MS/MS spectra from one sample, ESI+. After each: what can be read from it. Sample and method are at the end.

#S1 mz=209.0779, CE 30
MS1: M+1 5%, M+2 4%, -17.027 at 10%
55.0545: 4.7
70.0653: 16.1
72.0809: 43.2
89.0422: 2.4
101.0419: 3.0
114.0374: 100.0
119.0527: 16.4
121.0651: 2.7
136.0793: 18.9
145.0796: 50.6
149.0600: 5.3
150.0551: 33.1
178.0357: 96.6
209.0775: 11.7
Ion C7H17N2OS2+, likely [M+H]+ of C7H16N2OS2; structure open. Class: Thioureas. Confidence 0.93. RT = 1.5 min.
Peak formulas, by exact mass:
- 209.0775 = C7H17N2OS2+ precursor
- 178.0357 = C6H12NOS2+
- 145.0796 = C6H13N2S+
- 136.0793 = C5H14NOS+
- 119.0527 = C5H11OS+
- 114.0374 = C5H8NS+
- 72.0809 = C4H10N+
- 70.0653 = C4H8N+
- 55.0545 = C4H7+

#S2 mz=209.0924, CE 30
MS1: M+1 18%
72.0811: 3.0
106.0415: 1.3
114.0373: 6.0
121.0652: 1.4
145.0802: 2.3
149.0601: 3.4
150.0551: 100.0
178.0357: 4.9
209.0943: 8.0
Ion formula probably C10H13N2O3+. Confidence 0.68. RT = 1.5 min.
Peak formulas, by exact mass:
- 209.0943 = C10H13N2O3+ precursor
- 150.0551 = C8H8NO2+

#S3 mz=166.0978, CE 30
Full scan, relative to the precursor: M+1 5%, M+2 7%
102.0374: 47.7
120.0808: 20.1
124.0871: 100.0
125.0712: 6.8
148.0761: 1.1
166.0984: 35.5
Ion C8H12N3O+, likely [M+H]+ of C8H11N3O; structure open. Class: Organonitrogen compounds. Confidence 0.95. RT = 1.5 min.
Peak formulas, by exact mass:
- 166.0984 = C8H12N3O+ precursor
- 125.0712 = C6H9N2O+
- 124.0871 = C6H10N3+

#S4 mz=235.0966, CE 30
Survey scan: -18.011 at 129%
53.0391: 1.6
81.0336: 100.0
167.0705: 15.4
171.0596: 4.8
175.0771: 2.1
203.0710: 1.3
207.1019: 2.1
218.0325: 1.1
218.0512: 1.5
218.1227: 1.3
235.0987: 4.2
Ion formula C13H15O4+; adduct and structure open. Confidence 1.00. RT = 1.7 min.
Peak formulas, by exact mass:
- 235.0987 = C13H15O4+ precursor
- 167.0705 = C9H11O3+
- 81.0336 = C5H5O+

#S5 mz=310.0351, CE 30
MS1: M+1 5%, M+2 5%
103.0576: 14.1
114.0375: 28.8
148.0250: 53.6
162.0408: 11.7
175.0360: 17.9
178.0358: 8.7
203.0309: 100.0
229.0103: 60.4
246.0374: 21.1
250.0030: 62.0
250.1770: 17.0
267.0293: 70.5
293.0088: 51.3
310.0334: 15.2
Ion C9H16N3O3S3+, likely [M+H]+ of C9H15N3O3S3; structure open. Confidence 0.91. RT = 1.7 min.
Peak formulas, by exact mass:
- 310.0334 = C9H16N3O3S3+ precursor
- 293.0088 = C9H13N2O3S3+
- 267.0293 = C8H15N2O2S3+
- 250.0030 = C8H12NO2S3+
- 246.0374 = C8H12N3O2S2+
- 229.0103 = C8H9N2O2S2+
- 203.0309 = C7H11N2OS2+
- 178.0358 = C6H12NOS2+
- 175.0360 = C6H11N2S2+
- 162.0408 = C6H12NS2+
- 148.0250 = C5H10NS2+
- 114.0375 = C5H8NS+
- 103.0576 = C5H11S+

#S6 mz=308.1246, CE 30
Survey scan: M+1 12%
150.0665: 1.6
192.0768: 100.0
Ion C14H18N3O5+, likely [M+H]+ of C14H17N3O5; structure open. Class: Pyrimidine nucleosides. Confidence 1.00. RT = 1.7 min.
Peak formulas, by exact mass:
- 192.0768 = C9H10N3O2+
Structure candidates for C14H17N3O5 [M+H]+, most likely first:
- CC(=O)Cc1cnc2ccn(C3CC(O)C(CO)O3)c(=O)n12 (0.46)
- CC(=O)Cc1cn2c(=O)n(C3CC(O)C(CO)O3)ccc2n1 (in silico) (0.05)
- none of these (0.49)

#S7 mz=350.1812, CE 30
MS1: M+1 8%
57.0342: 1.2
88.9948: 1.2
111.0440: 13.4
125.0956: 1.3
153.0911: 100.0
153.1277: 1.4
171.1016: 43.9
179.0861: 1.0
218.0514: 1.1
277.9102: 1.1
Ion formula C15H28NO8+; adduct and structure open. Confidence 1.00. RT = 1.9 min.
Peak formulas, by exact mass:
- 171.1016 = C9H15O3+
- 153.0911 = C9H13O2+
- 111.0440 = C6H7O2+

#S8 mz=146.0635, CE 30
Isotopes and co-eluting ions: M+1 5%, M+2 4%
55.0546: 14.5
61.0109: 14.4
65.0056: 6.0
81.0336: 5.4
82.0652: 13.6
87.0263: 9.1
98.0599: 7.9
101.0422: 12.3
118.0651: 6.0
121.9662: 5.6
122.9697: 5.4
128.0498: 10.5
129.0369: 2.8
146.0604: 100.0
No confident match or formula. RT = 2.0 min

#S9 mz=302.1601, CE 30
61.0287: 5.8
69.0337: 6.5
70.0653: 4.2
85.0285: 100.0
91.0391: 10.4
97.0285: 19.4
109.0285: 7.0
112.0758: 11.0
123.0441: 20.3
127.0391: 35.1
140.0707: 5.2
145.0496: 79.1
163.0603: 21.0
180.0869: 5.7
Ion formula C14H24NO6+; adduct and structure open. Class: Organooxygen compounds. Confidence 1.00. RT = 2.1 min.
Peak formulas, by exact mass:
- 180.0869 = C6H14NO5+
- 163.0603 = C6H11O5+
- 145.0496 = C6H9O4+
- 127.0391 = C6H7O3+
- 123.0441 = C7H7O2+
- 109.0285 = C6H5O2+
- 97.0285 = C5H5O2+
- 91.0391 = C3H7O3+
- 85.0285 = C4H5O2+
- 69.0337 = C4H5O+
- 61.0287 = C2H5O2+

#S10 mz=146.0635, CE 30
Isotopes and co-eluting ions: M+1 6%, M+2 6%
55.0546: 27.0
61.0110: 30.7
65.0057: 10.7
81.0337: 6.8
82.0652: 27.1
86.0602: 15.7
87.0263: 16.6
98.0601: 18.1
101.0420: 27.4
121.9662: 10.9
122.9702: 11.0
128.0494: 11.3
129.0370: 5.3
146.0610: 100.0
No confident match or formula. RT = 2.1 min

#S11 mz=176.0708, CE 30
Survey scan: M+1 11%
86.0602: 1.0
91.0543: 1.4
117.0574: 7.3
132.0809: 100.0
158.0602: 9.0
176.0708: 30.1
Ion formula C10H10NO2+; adduct and structure open. Class: Indoles and derivatives. Confidence 1.00. RT = 2.4 min.
Peak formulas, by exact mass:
- 176.0708 = C10H10NO2+ precursor
- 158.0602 = C10H8NO+
- 132.0809 = C9H10N+

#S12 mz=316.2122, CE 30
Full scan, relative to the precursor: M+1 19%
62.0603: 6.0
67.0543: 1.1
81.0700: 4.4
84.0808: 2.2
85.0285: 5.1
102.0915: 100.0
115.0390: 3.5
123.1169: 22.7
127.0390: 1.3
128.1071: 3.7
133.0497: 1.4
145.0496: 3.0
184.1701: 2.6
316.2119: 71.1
Ion C16H30NO5+, likely [M+H]+ of C16H29NO5; structure open. Class: Fatty Acyls. Confidence 0.90. RT = 2.4 min.
Peak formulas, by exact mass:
- 316.2119 = C16H30NO5+ precursor
- 123.1169 = C9H15+
- 102.0915 = C5H12NO+
- 85.0285 = C4H5O2+
- 81.0700 = C6H9+
- 62.0603 = C2H8NO+
Structure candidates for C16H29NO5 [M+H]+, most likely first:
- COC(=O)CCC(=O)OCCN1C(C)(C)CC(O)CC1(C)C (0.11)
- CC1(C)CC(OC(=O)CCCC(=O)O)CC(C)(C)N1CCO (in silico) (0.03)
- COC(=O)CCC(=O)OC1CC(C)(C)N(CCO)C(C)(C)C1 (in silico) (0.03)
- none of these (0.83)

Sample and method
Species: Arabidopsis thaliana
Instrument: Thermo Q Exactive HF hybrid Orbitrap
Material: plant tissue
Method: HILIC amide, positive mode
Project: Arabidopsis Nit1 knockout metabolomics
